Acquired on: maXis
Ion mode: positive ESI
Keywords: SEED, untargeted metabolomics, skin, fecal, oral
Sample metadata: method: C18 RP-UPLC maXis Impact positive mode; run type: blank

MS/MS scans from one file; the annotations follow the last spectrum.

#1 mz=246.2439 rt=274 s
70.0650 ... 72; 81.0676 ... 47; 88.0741 ... 84; 102.0916 ... 58; 228.2337 ... 185 (C14H30NO+); 246.2435 ... 1000 (C14H32NO2+ precursor)
#2 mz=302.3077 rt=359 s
88.0736 ... 44; 106.0859 ... 78; 284.2951 ... 255 (C18H38NO+); 285.3002 ... 52; 302.3067 ... 1000 (C18H40NO2+ precursor)
#3 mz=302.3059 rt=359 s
88.0751 ... 84; 106.0831 ... 61; 240.2698 ... 33 (C16H34N+); 258.2815 ... 51 (C16H36NO+); 284.2920 ... 146 (C18H38NO+); 302.3062 ... 1000 (C18H40NO2+ precursor)
#4 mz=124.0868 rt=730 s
83.0598 ... 277 (C4H7N2+); 105.0398 ... 41; 107.0603 ... 109 (C6H7N2+); 110.0844 ... 31; 122.0883 ... 46; 124.0868 ... 1000 (C6H10N3+ precursor)

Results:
1 (246.2439): Ion formula C14H32NO2+; adduct and structure open. Estimated probability 1.00.
2 (302.3077): Ion formula C18H40NO2+; adduct and structure open. Estimated probability 1.00.
3 (302.3059): Ion formula C18H40NO2+; adduct and structure open.
4 (124.0868): Ion formula C6H10N3+; adduct and structure open. Class: Diazines.
